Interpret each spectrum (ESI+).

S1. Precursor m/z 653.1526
strong (>30%): 533.1065 [C28H21O11+ (C4H8O4 lost)] 515.0959 [C28H19O10+ (C4H10O5 lost)] 469.0913 [C27H17O8+ (C5H12O7 lost)]
medium (5-30%): 497.0855 487.0997 [C27H19O9+ (C5H10O6 lost)] 529.1132 [C29H21O10+ (C3H8O5 lost)] 531.0885 [C28H19O11+ (C4H10O4 lost)] 511.1025 [C29H19O9+ (C3H10O6 lost)] 557.1076 [C30H21O11+ (C2H8O4 lost)] 485.0846 [C27H17O9+ (C5H12O6 lost)] 459.1062 [C26H19O8+ (C6H10O7 lost)] 575.1151 [C30H23O12+ (C2H6O3 lost)] 513.0807 457.0911 [C26H17O8+ (C6H12O7 lost)] 451.0794
weak (<5%): 483.1066 [C28H19O8+ (C4H10O7 lost)] 441.0963 593.1219 515.0254 539.0946
Interpretation: C32H29O15+; most likely C32H28O15 as [M+H]+. No structure assigned. Confidence 0.95. RT 2603 s.
Ranked candidates for C32H28O15 [M+H]+: CC(=O)OC12CC(C(=O)c3c1cc1c(c3O)C(C)OC(CC(=O)O)C1)c1c(O)c3c(c(O)c12)C(O)=C(CC(O)CC(=O)O)C(=O)C3=O (0.24); other (0.76)

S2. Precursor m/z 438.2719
strong (>30%): 223.1686 [C14H23O2+] 241.1790 [C14H25O3+ (C6H15NO6 lost)]
medium (5-30%): 171.1011 [C9H15O3+] 185.1167 [C10H17O3+] 155.1060 [C9H15O2+] 141.0905 [C8H13O2+] 259.1894 [C14H27O4+ (C6H13NO5 lost)] 167.1066 [C10H15O2+] 85.0287 [C4H5O2+] 169.1214 [C10H17O2+] 205.1579 [C14H21O+] 149.1321 [C11H17+] 157.0852 [C8H13O3+] 187.1480 [C14H19+]
weak (<5%): 199.1322 [C11H19O3+] 109.1012 183.1376 127.0752
Interpretation: Ion formula probably C20H40NO9+. Confidence 0.53. RT 2633 s.

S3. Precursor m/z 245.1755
strong (>30%): 209.1529 [C13H21O2+ (2 H2O lost)] 171.1011 [C9H15O3+ (C4H10O lost)] 95.0859 [C7H11+ (C6H14O4 lost)]
medium (5-30%): 141.0907 [C8H13O2+ (C5H12O2 lost)] 81.0704 [C6H9+ (C7H16O4 lost)] 155.1060 [C9H15O2+ (C4H10O2 lost)] 109.1013 [C8H13+ (C5H12O4 lost)] 67.0549 [C5H7+ (C8H18O4 lost)] 157.0856 [C8H13O3+ (C5H12O lost)] 227.1054 69.0706 [C5H9+ (C8H16O4 lost)] 227.1629 [C13H23O3+ (H2O lost)] 107.0857 [C8H11+ (C5H14O4 lost)] 135.1162 [C10H15+ (C3H10O4 lost)] 153.0903 147.1162 [C11H15+ (C2H10O4 lost)] 169.1220 [C10H17O2+ (C3H8O2 lost)] 173.1316 [C13H17+ (H8O4 lost)] 167.1063 [C10H15O2+ (C3H10O2 lost)] 57.0707 [C4H9+ (C9H16O4 lost)] 99.0443 [C5H7O2+ (C8H18O2 lost)] 93.0702 [C7H9+ (C6H16O4 lost)]
Interpretation: C13H25O4+; most likely C13H24O4 as [M+H]+. No structure assigned. Confidence 0.93. RT 2661 s.

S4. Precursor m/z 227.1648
strong (>30%): 209.1529 [C13H21O2+ (H2O lost)] 171.1010 [C9H15O3+ (C4H8 lost)] 95.0860 [C7H11+ (C6H12O3 lost)] 227.1635 [C13H23O3+ precursor]
medium (5-30%): 155.1061 [C9H15O2+ (C4H8O lost)] 141.0908 [C8H13O2+ (C5H10O lost)] 157.0854 [C8H13O3+ (C5H10 lost)] 81.0704 [C6H9+ (C7H14O3 lost)] 109.1012 [C8H13+ (C5H10O3 lost)] 69.0705 [C5H9+ (C8H14O3 lost)] 67.0550 [C5H7+ (C8H16O3 lost)] 107.0857 [C8H11+ (C5H12O3 lost)] 135.1166 [C10H15+ (C3H8O3 lost)] 169.1221 [C10H17O2+ (C3H6O lost)] 57.0707 [C4H9+ (C9H14O3 lost)] 191.1429 167.1066 [C10H15O2+ (C3H8O lost)] 153.0902 [C9H13O2+ (C4H10O lost)] 185.1163 [C10H17O3+ (C3H6 lost)] 147.1160 173.1320 55.0551 [C4H7+ (C9H16O3 lost)]
Interpretation: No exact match. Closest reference: 12-Hydroxy lauric acid, O=C(O)CCCCCCCCCCCO ([M+H-2H2O]+ 181.1587), shifted by +46.0055 (+CH2O2). 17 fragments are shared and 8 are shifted. That gives C13H23O3+. The formula is firmer than the structure. Possibly an in-source product of S3. RT 2662 s.

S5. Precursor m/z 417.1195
strong (>30%): 217.0490 [C12H9O4+] 209.0437 [C10H9O5+]
medium (5-30%): 149.0230 [C8H5O3+] 185.0443 [C8H9O5+] 191.0701 [C11H11O3+] 181.0494 [C9H9O4+] 399.1070 [C21H19O8+ (H2O lost)] 195.0294 [C9H7O5+] 177.0183 [C9H5O4+]
weak (<5%): 171.2198 359.9607 251.9321 403.9818
Interpretation: C21H21O9+; most likely C21H20O9 as [M+H]+. No structure assigned. Confidence 0.94. RT 2670 s.

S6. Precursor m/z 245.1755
strong (>30%): 209.1530 [C13H21O2+ (2 H2O lost)] 171.1009 [C9H15O3+ (C4H10O lost)] 95.0859 [C7H11+ (C6H14O4 lost)] 227.1054
medium (5-30%): 155.1064 [C9H15O2+ (C4H10O2 lost)] 141.0904 [C8H13O2+ (C5H12O2 lost)] 81.0704 [C6H9+ (C7H16O4 lost)] 157.0855 [C8H13O3+ (C5H12O lost)] 109.1013 [C8H13+ (C5H12O4 lost)] 69.0706 [C5H9+ (C8H16O4 lost)] 227.1631 [C13H23O3+ (H2O lost)] 67.0550 [C5H7+ (C8H18O4 lost)] 135.1165 [C10H15+ (C3H10O4 lost)] 93.0704 [C7H9+ (C6H16O4 lost)] 167.1067 [C10H15O2+ (C3H10O2 lost)] 107.0859 [C8H11+ (C5H14O4 lost)] 169.1222 [C10H17O2+ (C3H8O2 lost)] 153.0906 57.0707 [C4H9+ (C9H16O4 lost)] 147.1164 [C11H15+ (C2H10O4 lost)] 191.1427 [C13H19O+ (3 H2O lost)] 173.1327 [C13H17+ (H8O4 lost)]
Interpretation: C13H25O4+; most likely C13H24O4 as [M+H]+. No structure assigned. Confidence 0.93. RT 2685 s.

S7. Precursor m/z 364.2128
strong (>30%): 318.2054 [C19H28NO3+ (CH2O2 lost)] 290.2098 [C18H28NO2+ (C2H2O3 lost)] 364.2086 [C20H30NO5+ precursor] 346.2011 [C20H28NO4+ (H2O lost)]
medium (5-30%): 328.1889 [C20H26NO3+ (2 H2O lost)] 300.1935 310.8783 304.3254 228.7857
weak (<5%): 243.2133 171.1351 106.0137 [C2H4NO4+] 51.9660
Interpretation: C20H30NO5+; most likely C20H29NO5 as [M+H]+. No structure assigned. Confidence 0.88. RT 2693 s.
Ranked candidates for C20H29NO5 [M+H]+: CCCCCCCCCCCC1=C(O)C(=O)C2=C(NC(C(=O)O)C2)C1=O (in silico) (0.16); other (0.84)

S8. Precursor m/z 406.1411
strong (>30%): 309.0858 [C17H13N2O4+ (C5H7NO lost)] 281.0912 [C16H13N2O3+ (C6H7NO2 lost)] 263.0806 [C16H11N2O2+ (C6H9NO3 lost)]
medium (5-30%): 388.1262 406.1387 [C22H20N3O5+ precursor]
weak (<5%): 247.0873 74.0988 275.0822
Interpretation: C22H20N3O5+; most likely C22H19N3O5 as [M+H]+. No structure assigned. Confidence 0.96. RT 2694 s.
Ranked candidates for C22H19N3O5 [M+H]+: O=C(O)C1CCCN1C(=O)c1cc2c([nH]c3ccccc32)c(-c2ccc(CO)o2)n1 (in silico) (0.21); other (0.79)

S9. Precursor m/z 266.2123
strong (>30%): 266.2105 [C16H28NO2+ precursor] 248.2001 [C16H26NO+ (H2O lost)] 177.1631 [C13H21+ (C3H7NO2 lost)]
medium (5-30%): 121.1015 [C9H13+ (C7H15NO2 lost)] 149.1321 [C11H17+ (C5H11NO2 lost)] 220.2056 [C15H26N+ (CH2O2 lost)] 95.0859 [C7H11+ (C9H17NO2 lost)] 150.0905 [C9H12NO+ (C7H16O lost)] 110.0605 [C6H8NO+ (C10H20O lost)]
weak (<5%): 57.0705 [C4H9+] 81.0703 [C6H9+ (C10H19NO2 lost)] 154.8980 109.1015 [C8H13+ (C8H15NO2 lost)] 71.0860 [C5H11+ (C11H17NO2 lost)] 154.0618 79.0301 74.9982
Interpretation: C16H28NO2+; most likely C16H27NO2 as [M+H]+. No structure assigned. Confidence 0.77. RT 2700 s.

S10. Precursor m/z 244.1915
strong (>30%): 226.1796 [C13H24NO2+ (H2O lost)] 180.1742 [C12H22N+ (CH2O2 + H2O lost)]
medium (5-30%): 163.1477 [C12H19+ (CH7NO3 lost)] 198.1846 [C12H24NO+ (CH2O2 lost)] 95.0860 [C7H11+ (C6H15NO3 lost)] 181.1588 [C12H21O+ (CH5NO2 lost)] 173.1325 [C13H17+ (H9NO3 lost)]
weak (<5%): 81.0705 220.9049 208.1697 107.0859 83.0861 227.1645 121.1012 97.1019
Interpretation: C13H26NO3+; most likely C13H25NO3 as [M+H]+. No structure assigned. Class: Fatty Acyls. Confidence 0.97. RT 2729 s.
Ranked candidates for C13H25NO3 [M+H]+: 13-amino-13-oxotridecanoic acid, NC(=O)CCCCCCCCCCCC(=O)O (in silico) (0.21); other (0.79)

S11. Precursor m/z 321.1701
strong (>30%): 255.1583 [C14H23O4+ (C4H2O lost)]
medium (5-30%): 279.1582 [C16H23O4+ (C2H2O lost)] 181.0489 [C9H9O4+ (C9H16O lost)] 237.1477 [C14H21O3+ (C4H4O2 lost)] 219.1374 [C14H19O2+ (C4H6O3 lost)] 321.1685 [C18H25O5+ precursor] 183.1164 [C14H15+ (C4H10O5 lost)] 201.1266 [C14H17O+ (C4H8O4 lost)] 261.1478 [C16H21O3+ (C2H4O2 lost)] 303.1575 [C18H23O4+ (H2O lost)] 191.1419 [C13H19O+ (C5H6O4 lost)] 219.0640 [C12H11O4+ (C6H14O lost)] 111.0078 [C5H3O3+]
weak (<5%): 173.1322 [C13H17+ (C5H8O5 lost)] 135.0804 [C9H11O+ (C9H14O4 lost)] 95.0861 [C7H11+] 157.0492 121.0648 179.1068 149.1322 161.0956
Interpretation: C18H25O5+; most likely C18H24O5 as [M+H]+. No structure assigned. Confidence 0.75. RT 2758 s.
Ranked candidates for C18H24O5 [M+H]+: CCCCCCCC1=C(c2cc(O)cc(=O)o2)C(=O)CC(O)C1 (in silico) (0.15); other (0.85)

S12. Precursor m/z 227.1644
strong (>30%): 209.1530 [C13H21O2+ (H2O lost)] 171.1010 [C9H15O3+ (C4H8 lost)] 95.0859 [C7H11+ (C6H12O3 lost)]
medium (5-30%): 227.1635 [C13H23O3+ precursor] 141.0906 [C8H13O2+ (C5H10O lost)] 81.0704 [C6H9+ (C7H14O3 lost)] 157.0855 [C8H13O3+ (C5H10 lost)] 67.0550 [C5H7+ (C8H16O3 lost)] 109.1013 [C8H13+ (C5H10O3 lost)] 69.0706 [C5H9+ (C8H14O3 lost)] 155.1061 [C9H15O2+ (C4H8O lost)] 107.0857 [C8H11+ (C5H12O3 lost)] 135.1166 [C10H15+ (C3H8O3 lost)] 93.0702 [C7H9+ (C6H14O3 lost)] 147.1163 [C11H15+ (C2H8O3 lost)] 173.1320 [C13H17+ (3 H2O lost)] 167.1062 [C10H15O2+ (C3H8O lost)] 153.0907 [C9H13O2+ (C4H10O lost)] 169.1219 [C10H17O2+ (C3H6O lost)] 191.1425 [C13H19O+ (2 H2O lost)] 55.0551 [C4H7+ (C9H16O3 lost)] 57.0707 [C4H9+ (C9H14O3 lost)]
Interpretation: Composition C13H23O3+; not identified further. Confidence 1.00. RT 2760 s.

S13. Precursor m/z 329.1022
strong (>30%): 329.1006 [C18H17O6+ precursor] 311.0902 [C18H15O5+ (H2O lost)]
medium (5-30%): 269.0799 [C16H13O4+ (C2H4O2 lost)] 241.0850 [C15H13O3+ (C3H4O3 lost)] 265.0847 [C17H13O3+ (CH2O2 + H2O lost)] 223.0745 [C15H11O2+ (C3H6O4 lost)] 287.0900 [C16H15O5+ (C2H2O lost)] 251.0694 [C16H11O3+ (C2H6O3 lost)] 199.0749 [C13H11O2+ (C5H6O4 lost)] 209.0592 [C14H9O2+ (C4H8O4 lost)] 286.0824 [C16H14O5+•]
weak (<5%): 227.0697 [C14H11O3+ (C4H6O3 lost)] 293.0795 [C18H13O4+ (2 H2O lost)] 198.0663 185.0591 [C12H9O2+ (C6H8O4 lost)] 268.0718 191.0223 210.0668 89.0236 252.0773 71.0135
Interpretation: C18H17O6+; most likely C18H16O6 as [M+H]+. No structure assigned. Confidence 0.97. RT 2763 s.
Ranked candidates for C18H16O6 [M+H]+: wailupemycin L, CC(=O)c1c(O)cc2c3c(cccc13)C=C(CC(O)CC(=O)O)O2 (0.42); Frenolicin B, CCCC1OC2CC(=O)OC2C2=C1C(=O)c1c(O)cccc1C2=O (0.16); COC(=O)Cc1cc2c(C(C)=O)c(O)c3c(OC)cccc3c2o1 (0.04); CC(=O)c1ccc(O)c(-c2ccc3c(c2O)OC3(C)C(C)=O)c1O (0.04); 2,6-diacetyl-3,7-dihydroxy-8,9b-dimethyldibenzofuran-1-one, CC(=O)C1=C(O)C=C2Oc3c(cc(C)c(O)c3C(C)=O)C2(C)C1=O (0.03); other (0.31)

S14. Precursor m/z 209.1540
strong (>30%): 209.1528 [C13H21O2+ precursor]
medium (5-30%): 107.0860 [C8H11+ (C5H10O2 lost)] 147.1168 [C11H15+ (C2H6O2 lost)] 135.1165 [C10H15+ (C3H6O2 lost)] 173.1324 [C13H17+ (2 H2O lost)] 153.0902 [C9H13O2+ (C4H8 lost)] 93.0700 [C7H9+ (C6H12O2 lost)] 95.0858 [C7H11+ (C6H10O2 lost)]
weak (<5%): 133.1007 [C10H13+ (C3H8O2 lost)] 81.0704 [C6H9+ (C7H12O2 lost)] 113.0600 [C6H9O2+ (C7H12 lost)] 167.1068 [C10H15O2+ (C3H6 lost)] 67.0550 [C5H7+ (C8H14O2 lost)] 105.0702 [C8H9+ (C5H12O2 lost)] 111.0803 [C7H11O+ (C6H10O lost)] 97.0654 [C6H9O+ (C7H12O lost)] 191.1417 [C13H19O+ (H2O lost)] 101.1355 83.0862 [C6H11+ (C7H10O2 lost)] 181.1309 59.9251 60.0552
Interpretation: Composition C13H21O2+; not identified further. Confidence 1.00. RT 2767 s.

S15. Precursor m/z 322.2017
strong (>30%): 276.1946 [C17H26NO2+ (CH2O2 lost)] 322.2001 [C18H28NO4+ precursor] 304.1895 [C18H26NO3+ (H2O lost)]
medium (5-30%): 278.2107 [C17H28NO2+ (CO2 lost)]
weak (<5%): 81.0159 135.8240 79.0982 199.2042 63.0796 62.9188
Interpretation: Composition C18H28NO4+; not identified further. Confidence 1.00. RT 2777 s.

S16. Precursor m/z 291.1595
strong (>30%): 273.1475 [C17H21O3+ (H2O lost)] 215.1061 [C14H15O2+ (C3H8O2 lost)]
medium (5-30%): 59.0499 [C3H7O+] 197.0959 [C14H13O+ (C3H10O3 lost)] 255.1365 [C17H19O2+ (2 H2O lost)] 187.1118 [C13H15O+ (C4H8O3 lost)] 173.0961 [C12H13O+ (C5H10O3 lost)] 161.0594 [C10H9O2+ (C7H14O2 lost)]
weak (<5%): 217.0851 [C13H13O3+ (C4H10O lost)] 159.0799 [C11H11O+ (C6H12O3 lost)] 213.1262 [C15H17O+ (C2H6O3 lost)] 237.1267 230.1293 231.1011 231.1373 291.1589 [C17H23O4+ precursor] 199.1113 213.0913 199.0762 254.0784 171.0795
Interpretation: C17H23O4+; most likely C17H22O4 as [M+H]+. No structure assigned. Confidence 0.87. RT 2777 s.

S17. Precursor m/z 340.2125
strong (>30%): 278.2104 [C17H28NO2+ (CH2O3 lost)] 276.1949 [C17H26NO2+ (CH2O2 + H2O lost)] 304.1895 [C18H26NO3+ (2 H2O lost)] 322.1998 [C18H28NO4+ (H2O lost)]
weak (<5%): 278.2393 172.1453 209.2625
Interpretation: Composition C18H30NO5+; not identified further. Confidence 1.00. RT 2781 s.

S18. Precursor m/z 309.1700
strong (>30%): 225.0750 [C11H13O5+ (C6H12 lost)] 147.0434 [C9H7O2+ (C8H18O3 lost)] 157.0496 [C7H9O4+ (C10H16O lost)] 207.0641 [C11H11O4+ (C6H14O lost)]
medium (5-30%): 309.1704 [C17H25O5+ precursor] 209.0818 189.0533 291.1600 [C17H23O4+ (H2O lost)] 159.1156 [C12H15+ (C5H10O5 lost)] 241.1455 161.0585 [C10H9O2+ (C7H16O3 lost)]
weak (<5%): 73.0660
Interpretation: Ion formula probably C17H25O5+. Another ion of the same compound would help confirm this. Confidence 0.83. RT 2786 s.

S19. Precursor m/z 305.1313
strong (>30%): 86.0605 [C4H8NO+] 118.0321 [C4H8NOS+ (C12H13NO lost)] 69.0342 [C4H5O+] 152.0524 [C8H10NS+ (C8H11NO2 lost)] 218.0623 [C12H12NOS+ (C4H9NO lost)]
medium (5-30%): 220.0778 [C12H14NOS+ (C4H7NO lost)] 237.1046 [C12H17N2OS+ (C4H4O lost)] 150.0369 [C8H8NS+ (C8H13NO2 lost)] 245.1091 [C14H17N2S+ (C2H4O2 lost)] 178.0684 [C10H12NS+ (C6H9NO2 lost)]
weak (<5%): 188.1072 [C12H14NO+ (C4H7NOS lost)] 172.0747 [C11H10NO+ (C5H11NOS lost)] 305.1312 [C16H21N2O2S+ precursor] 146.0594 221.9367 254.8687 190.0682 211.2528 123.9380
Interpretation: Composition C16H21N2O2S+; not identified further. Confidence 0.93. RT 2808 s.

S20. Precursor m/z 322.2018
strong (>30%): 276.1947 [C17H26NO2+ (CH2O2 lost)] 304.1897 [C18H26NO3+ (H2O lost)] 322.1995 [C18H28NO4+ precursor]
medium (5-30%): 278.2111 [C17H28NO2+ (CO2 lost)] 304.1593
weak (<5%): 256.1616 220.1326 94.9358 235.7905 219.9658 62.9755 95.9725
Interpretation: Composition C18H28NO4+; not identified further. Confidence 1.00. RT 2821 s.

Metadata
Sample origin: Streptomyces coelicolor
MS platform: Diones UltiMate 3000
Preparation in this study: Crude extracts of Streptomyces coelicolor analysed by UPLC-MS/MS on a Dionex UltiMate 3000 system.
Dataset: Streptomyces data August 2019
